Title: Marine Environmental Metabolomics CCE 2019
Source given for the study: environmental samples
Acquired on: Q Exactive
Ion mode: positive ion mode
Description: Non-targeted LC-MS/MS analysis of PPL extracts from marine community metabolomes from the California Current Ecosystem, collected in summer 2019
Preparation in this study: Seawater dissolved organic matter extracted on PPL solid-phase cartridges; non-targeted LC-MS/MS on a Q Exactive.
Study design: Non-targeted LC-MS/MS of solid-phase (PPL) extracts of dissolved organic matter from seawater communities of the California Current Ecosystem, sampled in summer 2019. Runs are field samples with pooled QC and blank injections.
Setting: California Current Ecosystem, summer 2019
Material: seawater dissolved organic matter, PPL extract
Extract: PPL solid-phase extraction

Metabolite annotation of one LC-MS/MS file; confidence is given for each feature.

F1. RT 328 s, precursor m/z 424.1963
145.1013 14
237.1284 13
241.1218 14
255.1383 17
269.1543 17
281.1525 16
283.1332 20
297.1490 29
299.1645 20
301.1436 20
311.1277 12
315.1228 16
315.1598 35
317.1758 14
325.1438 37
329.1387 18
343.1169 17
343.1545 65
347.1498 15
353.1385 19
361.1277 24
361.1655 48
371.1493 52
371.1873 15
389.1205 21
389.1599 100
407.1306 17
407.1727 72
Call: C21H30NO8+; most likely C21H26O8 as [M+NH4]+. No structure assigned. Estimated probability 0.95.
Peak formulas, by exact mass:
255.1383 C17H19O2+ loss of C4H11NO6
269.1543 C18H21O2+ loss of C3H9NO6
283.1332 C18H19O3+ loss of C3H11NO5
297.1490 C19H21O3+ loss of C2H9NO5
299.1645 C19H23O3+ loss of C2H7NO5
315.1598 C19H23O4+ loss of C2H7NO4
317.1758 C19H25O4+ loss of C2H5NO4
325.1438 C20H21O4+ loss of CH9NO4
329.1387 C19H21O5+ loss of C2H9NO3
343.1545 C20H23O5+ loss of CH7NO3
347.1498 C19H23O6+ loss of C2H7NO2
361.1655 C20H25O6+ loss of CH5NO2
371.1493 C21H23O6+ loss of 2 H2O + NH3
389.1599 C21H25O7+ loss of H2O + NH3
407.1727 C21H27O8+ loss of NH3

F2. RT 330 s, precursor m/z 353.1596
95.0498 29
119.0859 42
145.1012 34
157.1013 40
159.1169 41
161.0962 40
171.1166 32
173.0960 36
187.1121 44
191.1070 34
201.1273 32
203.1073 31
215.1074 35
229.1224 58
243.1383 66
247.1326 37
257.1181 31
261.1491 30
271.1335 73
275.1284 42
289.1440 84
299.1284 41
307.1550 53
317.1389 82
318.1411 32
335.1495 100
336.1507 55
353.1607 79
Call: C18H25O7+; most likely C18H24O7 as [M+H]+. No structure assigned. Estimated probability 0.92.
Peak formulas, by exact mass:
95.0498 C6H7O+
119.0859 C9H11+
157.1013 C12H13+ loss of C6H12O7
159.1169 C12H15+ loss of C6H10O7
161.0962 C11H13O+ loss of C7H12O6
171.1166 C13H15+ loss of C5H10O7
173.0960 C12H13O+ loss of C6H12O6
187.1121 C13H15O+ loss of C5H10O6
191.1070 C12H15O2+ loss of C6H10O5
201.1273 C14H17O+ loss of C4H8O6
203.1073 C13H15O2+ loss of C5H10O5
215.1074 C14H15O2+ loss of C4H10O5
229.1224 C15H17O2+ loss of C3H8O5
243.1383 C16H19O2+ loss of C2H6O5
257.1181 C16H17O3+ loss of C2H8O4
261.1491 C16H21O3+ loss of C2H4O4
271.1335 C17H19O3+ loss of CH6O4
275.1284 C16H19O4+ loss of C2H6O3
289.1440 C17H21O4+ loss of CH2O2 + H2O
299.1284 C18H19O4+ loss of 3 H2O
307.1550 C17H23O5+ loss of CH2O2
317.1389 C18H21O5+ loss of 2 H2O
335.1495 C18H23O6+ loss of H2O
353.1607 C18H25O7+ precursor

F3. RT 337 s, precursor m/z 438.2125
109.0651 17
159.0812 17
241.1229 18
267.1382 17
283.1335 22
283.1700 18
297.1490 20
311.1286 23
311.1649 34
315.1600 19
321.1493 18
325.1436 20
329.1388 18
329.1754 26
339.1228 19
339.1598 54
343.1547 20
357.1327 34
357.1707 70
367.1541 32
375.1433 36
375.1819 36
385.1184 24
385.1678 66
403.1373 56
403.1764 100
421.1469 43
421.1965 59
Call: C22H32NO8+; most likely C22H28O8 as [M+NH4]+. No structure assigned. Estimated probability 0.95.
Peak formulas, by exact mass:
109.0651 C7H9O+
159.0812 C11H11O+
241.1229 C16H17O2+ loss of C6H15NO6
283.1700 C19H23O2+ loss of C3H9NO6
297.1490 C19H21O3+ loss of C3H11NO5
311.1286 C19H19O4+ loss of C3H13NO4
311.1649 C20H23O3+ loss of C2H9NO5
315.1600 C19H23O4+ loss of C3H9NO4
321.1493 C21H21O3+ loss of CH11NO5
329.1388 C19H21O5+ loss of C3H11NO3
329.1754 C20H25O4+ loss of C2H7NO4
339.1598 C21H23O4+ loss of CH9NO4
343.1547 C20H23O5+ loss of C2H9NO3
357.1707 C21H25O5+ loss of CH7NO3
375.1819 C21H27O6+ loss of CH5NO2
403.1764 C22H27O7+ loss of H2O + NH3

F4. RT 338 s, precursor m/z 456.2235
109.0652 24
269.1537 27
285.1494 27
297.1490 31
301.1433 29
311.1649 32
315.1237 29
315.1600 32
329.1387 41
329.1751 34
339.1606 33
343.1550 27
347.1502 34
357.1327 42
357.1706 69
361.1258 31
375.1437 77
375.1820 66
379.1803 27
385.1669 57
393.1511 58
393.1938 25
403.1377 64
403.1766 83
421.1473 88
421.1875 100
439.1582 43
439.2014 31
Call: C22H34NO9+; most likely C22H30O9 as [M+NH4]+. No structure assigned. Estimated probability 0.94.
Peak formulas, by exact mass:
109.0652 C7H9O+
297.1490 C19H21O3+ loss of C3H13NO6
311.1649 C20H23O3+ loss of C2H11NO6
315.1600 C19H23O4+ loss of C3H11NO5
329.1387 C19H21O5+ loss of C3H13NO4
329.1751 C20H25O4+ loss of C2H9NO5
339.1606 C21H23O4+ loss of CH11NO5
343.1550 C20H23O5+ loss of C2H11NO4
347.1502 C19H23O6+ loss of C3H11NO3
357.1706 C21H25O5+ loss of CH9NO4
375.1820 C21H27O6+ loss of CH7NO3
385.1669 C22H25O6+ loss of H9NO3
403.1766 C22H27O7+ loss of 2 H2O + NH3
421.1875 C22H29O8+ loss of H2O + NH3

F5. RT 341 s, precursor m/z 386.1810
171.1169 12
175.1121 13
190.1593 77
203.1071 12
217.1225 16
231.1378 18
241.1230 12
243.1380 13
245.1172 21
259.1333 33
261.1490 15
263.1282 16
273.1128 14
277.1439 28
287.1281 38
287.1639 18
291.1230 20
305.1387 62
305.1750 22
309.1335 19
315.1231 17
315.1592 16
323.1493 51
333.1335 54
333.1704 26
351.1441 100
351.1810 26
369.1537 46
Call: Composition C18H28NO8+; not identified further. Estimated probability 0.99.
Peak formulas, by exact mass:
171.1169 C13H15+
175.1121 C12H15O+
190.1593 C13H20N+ loss of C5H8O8
203.1071 C13H15O2+ loss of C5H13NO6
217.1225 C14H17O2+ loss of C4H11NO6
241.1230 C16H17O2+ loss of C2H11NO6
243.1380 C16H19O2+ loss of C2H9NO6
259.1333 C16H19O3+ loss of C2H9NO5
261.1490 C16H21O3+ loss of C2H7NO5
263.1282 C15H19O4+ loss of C3H9NO4
273.1128 C16H17O4+ loss of C2H11NO4
277.1439 C16H21O4+ loss of C2H7NO4
287.1281 C17H19O4+ loss of CH9NO4
291.1230 C16H19O5+ loss of C2H9NO3
305.1387 C17H21O5+ loss of CH7NO3
315.1231 C18H19O5+ loss of H9NO3
323.1493 C17H23O6+ loss of CH5NO2
333.1335 C18H21O6+ loss of 2 H2O + NH3
351.1441 C18H23O7+ loss of H2O + NH3

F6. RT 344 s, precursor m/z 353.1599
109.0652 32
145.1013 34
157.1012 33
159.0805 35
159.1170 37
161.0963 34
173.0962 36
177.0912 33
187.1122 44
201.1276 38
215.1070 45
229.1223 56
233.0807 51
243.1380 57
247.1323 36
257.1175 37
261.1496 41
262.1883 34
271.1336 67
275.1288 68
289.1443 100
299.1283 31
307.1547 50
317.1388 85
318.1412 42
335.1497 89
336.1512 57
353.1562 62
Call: Unassigned.

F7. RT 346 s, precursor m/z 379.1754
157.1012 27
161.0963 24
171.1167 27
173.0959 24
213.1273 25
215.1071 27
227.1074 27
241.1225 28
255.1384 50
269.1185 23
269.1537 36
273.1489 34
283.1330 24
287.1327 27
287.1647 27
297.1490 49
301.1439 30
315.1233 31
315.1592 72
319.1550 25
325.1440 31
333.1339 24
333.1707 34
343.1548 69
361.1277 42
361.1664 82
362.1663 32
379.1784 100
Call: C20H27O7+; most likely C20H26O7 as [M+H]+. No structure assigned. Estimated probability 0.93.
Peak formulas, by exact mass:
157.1012 C12H13+
161.0963 C11H13O+
171.1167 C13H15+
173.0959 C12H13O+
213.1273 C15H17O+ loss of C5H10O6
215.1071 C14H15O2+ loss of C6H12O5
227.1074 C15H15O2+ loss of C5H12O5
241.1225 C16H17O2+ loss of C4H10O5
255.1384 C17H19O2+ loss of C3H8O5
269.1185 C17H17O3+ loss of C3H10O4
269.1537 C18H21O2+ loss of C2H6O5
273.1489 C17H21O3+ loss of C3H6O4
287.1647 C18H23O3+ loss of C2H4O4
297.1490 C19H21O3+ loss of CH6O4
301.1439 C18H21O4+ loss of C2H6O3
315.1233 C18H19O5+ loss of C2H8O2
319.1550 C18H23O5+ loss of C2H4O2
325.1440 C20H21O4+ loss of 3 H2O
333.1339 C18H21O6+ loss of C2H6O
333.1707 C19H25O5+ loss of CH2O2
343.1548 C20H23O5+ loss of 2 H2O
361.1664 C20H25O6+ loss of H2O
379.1784 C20H27O7+ precursor

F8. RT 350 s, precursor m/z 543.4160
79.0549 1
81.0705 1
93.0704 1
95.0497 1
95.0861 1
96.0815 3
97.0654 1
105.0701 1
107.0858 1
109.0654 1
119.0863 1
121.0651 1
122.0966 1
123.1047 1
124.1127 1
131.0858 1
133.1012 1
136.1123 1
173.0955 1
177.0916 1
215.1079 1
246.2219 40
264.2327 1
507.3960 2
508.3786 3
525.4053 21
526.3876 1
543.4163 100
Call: Composition C33H55N2O4+; not identified further. Estimated probability 0.99.
Peak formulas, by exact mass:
96.0815 C6H10N+
246.2219 C17H28N+
507.3960 C33H51N2O2+ loss of 2 H2O
543.4163 C33H55N2O4+ precursor

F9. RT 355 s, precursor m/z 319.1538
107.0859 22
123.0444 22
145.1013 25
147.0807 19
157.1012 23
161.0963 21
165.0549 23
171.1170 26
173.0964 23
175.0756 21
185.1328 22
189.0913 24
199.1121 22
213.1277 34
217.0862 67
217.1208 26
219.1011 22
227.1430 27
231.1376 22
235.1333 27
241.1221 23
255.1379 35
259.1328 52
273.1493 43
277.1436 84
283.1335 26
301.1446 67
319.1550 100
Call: Composition C18H23O5+; not identified further. May be an in-source fragment. Estimated probability 1.00.
Peak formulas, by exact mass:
107.0859 C8H11+
123.0444 C7H7O2+ loss of C11H16O3
147.0807 C10H11O+ loss of C8H12O4
157.1012 C12H13+ loss of C6H10O5
161.0963 C11H13O+ loss of C7H10O4
165.0549 C9H9O3+ loss of C9H14O2
171.1170 C13H15+ loss of C5H8O5
173.0964 C12H13O+ loss of C6H10O4
175.0756 C11H11O2+ loss of C7H12O3
185.1328 C14H17+ loss of C4H6O5
189.0913 C12H13O2+ loss of C6H10O3
199.1121 C14H15O+ loss of C4H8O4
213.1277 C15H17O+ loss of C3H6O4
217.0862 C13H13O3+ loss of C5H10O2
227.1430 C16H19O+ loss of C2H4O4
235.1333 C14H19O3+ loss of C4H4O2
273.1493 C17H21O3+ loss of CH2O2
277.1436 C16H21O4+ loss of C2H2O
283.1335 C18H19O3+ loss of 2 H2O
301.1446 C18H21O4+ loss of H2O
319.1550 C18H23O5+ precursor

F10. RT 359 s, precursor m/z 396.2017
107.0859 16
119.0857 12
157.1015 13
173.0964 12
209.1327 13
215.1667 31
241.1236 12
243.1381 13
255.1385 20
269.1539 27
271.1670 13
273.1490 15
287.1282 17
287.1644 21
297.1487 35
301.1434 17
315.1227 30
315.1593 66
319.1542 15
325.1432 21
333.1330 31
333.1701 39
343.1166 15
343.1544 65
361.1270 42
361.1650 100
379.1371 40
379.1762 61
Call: C20H30NO7+; most likely C20H26O7 as [M+NH4]+. No structure assigned. Estimated probability 0.97.
Peak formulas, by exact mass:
107.0859 C8H11+
119.0857 C9H11+
157.1015 C12H13+
173.0964 C12H13O+
209.1327 C16H17+ loss of C4H13NO7
243.1381 C16H19O2+ loss of C4H11NO5
255.1385 C17H19O2+ loss of C3H11NO5
269.1539 C18H21O2+ loss of C2H9NO5
273.1490 C17H21O3+ loss of C3H9NO4
287.1282 C17H19O4+ loss of C3H11NO3
287.1644 C18H23O3+ loss of C2H7NO4
315.1593 C19H23O4+ loss of CH7NO3
333.1701 C19H25O5+ loss of CH5NO2
343.1544 C20H23O5+ loss of 2 H2O + NH3
361.1650 C20H25O6+ loss of H2O + NH3
379.1762 C20H27O7+ loss of NH3

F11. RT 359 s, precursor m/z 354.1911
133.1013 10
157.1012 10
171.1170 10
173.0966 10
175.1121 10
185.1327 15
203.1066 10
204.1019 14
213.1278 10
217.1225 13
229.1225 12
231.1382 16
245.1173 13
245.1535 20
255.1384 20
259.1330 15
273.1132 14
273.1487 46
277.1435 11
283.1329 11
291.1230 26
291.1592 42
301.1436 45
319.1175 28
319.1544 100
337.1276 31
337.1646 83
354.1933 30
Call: C18H28NO6+; most likely C18H24O6 as [M+NH4]+. No structure assigned. Estimated probability 0.97.
Peak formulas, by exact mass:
157.1012 C12H13+ loss of C6H15NO6
171.1170 C13H15+ loss of C5H13NO6
173.0966 C12H13O+ loss of C6H15NO5
175.1121 C12H15O+ loss of C6H13NO5
185.1327 C14H17+ loss of C4H11NO6
203.1066 C13H15O2+ loss of C5H13NO4
204.1019 C12H14NO2+ loss of C6H14O4
213.1278 C15H17O+ loss of C3H11NO5
217.1225 C14H17O2+ loss of C4H11NO4
229.1225 C15H17O2+ loss of C3H11NO4
231.1382 C15H19O2+ loss of C3H9NO4
245.1173 C15H17O3+ loss of C3H11NO3
255.1384 C17H19O2+ loss of CH9NO4
259.1330 C16H19O3+ loss of C2H9NO3
273.1132 C16H17O4+ loss of C2H11NO2
273.1487 C17H21O3+ loss of CH7NO3
291.1230 C16H19O5+ loss of C2H9NO
319.1544 C18H23O5+ loss of H2O + NH3
354.1933 C18H28NO6+ precursor

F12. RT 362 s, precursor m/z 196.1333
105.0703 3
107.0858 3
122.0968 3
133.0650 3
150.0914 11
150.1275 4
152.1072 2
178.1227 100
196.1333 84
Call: Composition C11H18NO2+; not identified further. Estimated probability 1.00.
Peak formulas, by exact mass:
150.0914 C9H12NO+ loss of C2H6O
178.1227 C11H16NO+ loss of H2O
196.1333 C11H18NO2+ precursor

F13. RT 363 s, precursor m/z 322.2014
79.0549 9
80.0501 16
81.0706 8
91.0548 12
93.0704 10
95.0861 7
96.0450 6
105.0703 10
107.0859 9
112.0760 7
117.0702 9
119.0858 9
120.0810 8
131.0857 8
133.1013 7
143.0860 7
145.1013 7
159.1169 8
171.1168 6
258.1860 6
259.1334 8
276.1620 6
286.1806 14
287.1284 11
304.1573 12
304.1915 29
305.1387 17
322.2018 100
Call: Composition C18H28NO4+; not identified further. Estimated probability 0.99.
Peak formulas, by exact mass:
79.0549 C6H7+
80.0501 C5H6N+
81.0706 C6H9+
91.0548 C7H7+
93.0704 C7H9+
95.0861 C7H11+
96.0450 C5H6NO+
105.0703 C8H9+
107.0859 C8H11+
112.0760 C6H10NO+
117.0702 C9H9+
119.0858 C9H11+
120.0810 C8H10N+
131.0857 C10H11+ loss of C8H17NO4
143.0860 C11H11+ loss of C7H17NO4
159.1169 C12H15+ loss of C6H13NO4
171.1168 C13H15+ loss of C5H13NO4
258.1860 C17H24NO+ loss of CH2O2 + H2O
259.1334 C16H19O3+ loss of C2H9NO
286.1806 C18H24NO2+ loss of 2 H2O
304.1915 C18H26NO3+ loss of H2O
322.2018 C18H28NO4+ precursor

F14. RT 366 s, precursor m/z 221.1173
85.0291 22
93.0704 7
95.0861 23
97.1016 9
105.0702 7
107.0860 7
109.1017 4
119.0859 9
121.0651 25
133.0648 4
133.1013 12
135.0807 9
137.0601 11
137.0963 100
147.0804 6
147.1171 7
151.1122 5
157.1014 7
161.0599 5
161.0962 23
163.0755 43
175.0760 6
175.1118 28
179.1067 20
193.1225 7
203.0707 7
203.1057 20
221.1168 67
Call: Composition C13H17O3+; not identified further. Estimated probability 1.00.
Peak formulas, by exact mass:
85.0291 C4H5O2+ loss of C9H12O
93.0704 C7H9+ loss of C6H8O3
95.0861 C7H11+ loss of C6H6O3
97.1016 C7H13+ loss of C6H4O3
105.0702 C8H9+ loss of C5H8O3
107.0860 C8H11+ loss of C5H6O3
109.1017 C8H13+ loss of C5H4O3
119.0859 C9H11+ loss of C4H6O3
121.0651 C8H9O+ loss of C5H8O2
133.0648 C9H9O+ loss of C4H8O2
135.0807 C9H11O+ loss of C4H6O2
137.0601 C8H9O2+ loss of C5H8O
137.0963 C9H13O+ loss of C4H4O2
147.0804 C10H11O+ loss of C3H6O2
147.1171 C11H15+ loss of C2H2O3
151.1122 C10H15O+ loss of C3H2O2
157.1014 C12H13+ loss of CH2O2 + H2O
161.0599 C10H9O2+ loss of C3H8O
161.0962 C11H13O+ loss of C2H4O2
163.0755 C10H11O2+ loss of C3H6O
175.0760 C11H11O2+ loss of C2H6O
175.1118 C12H15O+ loss of CH2O2
179.1067 C11H15O2+ loss of C2H2O
193.1225 C12H17O2+ loss of CO
221.1168 C13H17O3+ precursor

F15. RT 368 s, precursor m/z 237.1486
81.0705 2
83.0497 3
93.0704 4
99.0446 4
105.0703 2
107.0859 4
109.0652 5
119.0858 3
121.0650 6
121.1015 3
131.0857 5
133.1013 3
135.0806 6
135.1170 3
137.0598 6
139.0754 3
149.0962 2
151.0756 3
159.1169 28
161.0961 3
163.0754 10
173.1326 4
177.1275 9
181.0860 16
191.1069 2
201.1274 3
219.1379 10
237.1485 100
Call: C14H21O3+; most likely C14H20O3 as [M+H]+. No structure assigned. Estimated probability 0.90.
Peak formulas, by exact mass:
81.0705 C6H9+ loss of C8H12O3
83.0497 C5H7O+ loss of C9H14O2
93.0704 C7H9+ loss of C7H12O3
99.0446 C5H7O2+ loss of C9H14O
105.0703 C8H9+ loss of C6H12O3
107.0859 C8H11+ loss of C6H10O3
109.0652 C7H9O+ loss of C7H12O2
119.0858 C9H11+ loss of C5H10O3
121.0650 C8H9O+ loss of C6H12O2
121.1015 C9H13+ loss of C5H8O3
131.0857 C10H11+ loss of C4H10O3
135.0806 C9H11O+ loss of C5H10O2
135.1170 C10H15+ loss of C4H6O3
137.0598 C8H9O2+ loss of C6H12O
139.0754 C8H11O2+ loss of C6H10O
149.0962 C10H13O+ loss of C4H8O2
151.0756 C9H11O2+ loss of C5H10O
159.1169 C12H15+ loss of C2H6O3
161.0961 C11H13O+ loss of C3H8O2
163.0754 C10H11O2+ loss of C4H10O
173.1326 C13H17+ loss of CH2O2 + H2O
177.1275 C12H17O+ loss of C2H4O2
181.0860 C10H13O3+ loss of C4H8
191.1069 C12H15O2+ loss of C2H6O
201.1274 C14H17O+ loss of 2 H2O
219.1379 C14H19O2+ loss of H2O
237.1485 C14H21O3+ precursor

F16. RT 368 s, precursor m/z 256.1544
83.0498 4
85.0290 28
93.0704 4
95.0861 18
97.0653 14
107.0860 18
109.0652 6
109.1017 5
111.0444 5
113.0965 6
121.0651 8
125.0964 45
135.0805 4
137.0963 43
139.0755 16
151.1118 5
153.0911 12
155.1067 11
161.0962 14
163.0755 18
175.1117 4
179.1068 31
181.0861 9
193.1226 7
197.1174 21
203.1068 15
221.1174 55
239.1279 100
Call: C13H22NO4+; most likely C13H18O4 as [M+NH4]+. No structure assigned. Estimated probability 0.99.
Peak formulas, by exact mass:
83.0498 C5H7O+ loss of C8H15NO3
85.0290 C4H5O2+ loss of C9H17NO2
93.0704 C7H9+ loss of C6H13NO4
95.0861 C7H11+ loss of C6H11NO4
97.0653 C6H9O+ loss of C7H13NO3
107.0860 C8H11+ loss of C5H11NO4
109.0652 C7H9O+ loss of C6H13NO3
109.1017 C8H13+ loss of C5H9NO4
111.0444 C6H7O2+ loss of C7H15NO2
113.0965 C7H13O+ loss of C6H9NO3
121.0651 C8H9O+ loss of C5H13NO3
125.0964 C8H13O+ loss of C5H9NO3
137.0963 C9H13O+ loss of C4H9NO3
139.0755 C8H11O2+ loss of C5H11NO2
151.1118 C10H15O+ loss of C3H7NO3
153.0911 C9H13O2+ loss of C4H9NO2
155.1067 C9H15O2+ loss of C4H7NO2
161.0962 C11H13O+ loss of C2H9NO3
163.0755 C10H11O2+ loss of C3H11NO2
175.1117 C12H15O+ loss of CH7NO3
179.1068 C11H15O2+ loss of C2H7NO2
181.0861 C10H13O3+ loss of C3H9NO
193.1226 C12H17O2+ loss of CH5NO2
197.1174 C11H17O3+ loss of C2H5NO
203.1068 C13H15O2+ loss of 2 H2O + NH3
221.1174 C13H17O3+ loss of H2O + NH3
239.1279 C13H19O4+ loss of NH3

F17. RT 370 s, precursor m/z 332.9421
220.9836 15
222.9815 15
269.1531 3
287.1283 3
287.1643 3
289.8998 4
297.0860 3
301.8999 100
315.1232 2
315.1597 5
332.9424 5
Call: No confident match or formula.

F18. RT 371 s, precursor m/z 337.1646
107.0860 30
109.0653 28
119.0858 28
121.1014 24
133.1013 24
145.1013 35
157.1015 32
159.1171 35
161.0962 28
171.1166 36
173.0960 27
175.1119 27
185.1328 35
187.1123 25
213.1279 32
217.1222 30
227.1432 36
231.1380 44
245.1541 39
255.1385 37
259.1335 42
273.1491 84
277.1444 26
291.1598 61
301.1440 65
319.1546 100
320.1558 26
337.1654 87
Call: Composition C18H25O6+; not identified further. Estimated probability 1.00.
Peak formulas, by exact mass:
107.0860 C8H11+
109.0653 C7H9O+
119.0858 C9H11+
121.1014 C9H13+
157.1015 C12H13+ loss of C6H12O6
159.1171 C12H15+ loss of C6H10O6
161.0962 C11H13O+ loss of C7H12O5
171.1166 C13H15+ loss of C5H10O6
173.0960 C12H13O+ loss of C6H12O5
175.1119 C12H15O+ loss of C6H10O5
185.1328 C14H17+ loss of C4H8O6
187.1123 C13H15O+ loss of C5H10O5
213.1279 C15H17O+ loss of C3H8O5
217.1222 C14H17O2+ loss of C4H8O4
227.1432 C16H19O+ loss of C2H6O5
231.1380 C15H19O2+ loss of C3H6O4
245.1541 C16H21O2+ loss of C2H4O4
255.1385 C17H19O2+ loss of CH6O4
259.1335 C16H19O3+ loss of C2H6O3
273.1491 C17H21O3+ loss of CH2O2 + H2O
277.1444 C16H21O4+ loss of C2H4O2
291.1598 C17H23O4+ loss of CH2O2
301.1440 C18H21O4+ loss of 2 H2O
319.1546 C18H23O5+ loss of H2O
337.1654 C18H25O6+ precursor

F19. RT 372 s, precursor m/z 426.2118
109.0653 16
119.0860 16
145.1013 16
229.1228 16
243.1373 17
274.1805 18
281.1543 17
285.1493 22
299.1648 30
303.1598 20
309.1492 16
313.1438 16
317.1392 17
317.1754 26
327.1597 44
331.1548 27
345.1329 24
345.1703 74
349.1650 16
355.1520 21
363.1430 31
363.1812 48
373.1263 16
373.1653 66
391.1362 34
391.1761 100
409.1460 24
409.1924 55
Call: C21H32NO8+; most likely C21H28O8 as [M+NH4]+. No structure assigned. Estimated probability 0.94.
Peak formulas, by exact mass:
109.0653 C7H9O+
119.0860 C9H11+
229.1228 C15H17O2+ loss of C6H15NO6
274.1805 C17H24NO2+ loss of C4H8O6
281.1543 C19H21O2+ loss of C2H11NO6
285.1493 C18H21O3+ loss of C3H11NO5
299.1648 C19H23O3+ loss of C2H9NO5
303.1598 C18H23O4+ loss of C3H9NO4
309.1492 C20H21O3+ loss of CH11NO5
313.1438 C19H21O4+ loss of C2H11NO4
317.1392 C18H21O5+ loss of C3H11NO3
317.1754 C19H25O4+ loss of C2H7NO4
327.1597 C20H23O4+ loss of CH9NO4
331.1548 C19H23O5+ loss of C2H9NO3
345.1703 C20H25O5+ loss of CH7NO3
349.1650 C19H25O6+ loss of C2H7NO2
363.1812 C20H27O6+ loss of CH5NO2
373.1653 C21H25O6+ loss of 2 H2O + NH3
391.1761 C21H27O7+ loss of H2O + NH3

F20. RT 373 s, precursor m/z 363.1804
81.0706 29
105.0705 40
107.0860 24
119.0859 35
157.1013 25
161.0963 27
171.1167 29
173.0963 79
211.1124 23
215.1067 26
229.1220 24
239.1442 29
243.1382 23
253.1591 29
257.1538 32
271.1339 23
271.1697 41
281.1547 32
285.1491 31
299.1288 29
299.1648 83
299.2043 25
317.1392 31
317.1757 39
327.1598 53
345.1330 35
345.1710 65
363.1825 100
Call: Composition C20H27O6+; not identified further. Estimated probability 1.00.
Peak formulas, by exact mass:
81.0706 C6H9+
105.0705 C8H9+
107.0860 C8H11+
119.0859 C9H11+
157.1013 C12H13+
161.0963 C11H13O+
171.1167 C13H15+ loss of C7H12O6
173.0963 C12H13O+ loss of C8H14O5
211.1124 C15H15O+ loss of C5H12O5
215.1067 C14H15O2+ loss of C6H12O4
239.1442 C17H19O+ loss of C3H8O5
243.1382 C16H19O2+ loss of C4H8O4
253.1591 C18H21O+ loss of C2H6O5
257.1538 C17H21O2+ loss of C3H6O4
271.1339 C17H19O3+ loss of C3H8O3
271.1697 C18H23O2+ loss of C2H4O4
281.1547 C19H21O2+ loss of CH6O4
285.1491 C18H21O3+ loss of C2H6O3
299.1288 C18H19O4+ loss of C2H8O2
299.1648 C19H23O3+ loss of CH2O2 + H2O
317.1392 C18H21O5+ loss of C2H6O
317.1757 C19H25O4+ loss of CH2O2
327.1598 C20H23O4+ loss of 2 H2O
345.1710 C20H25O5+ loss of H2O
363.1825 C20H27O6+ precursor
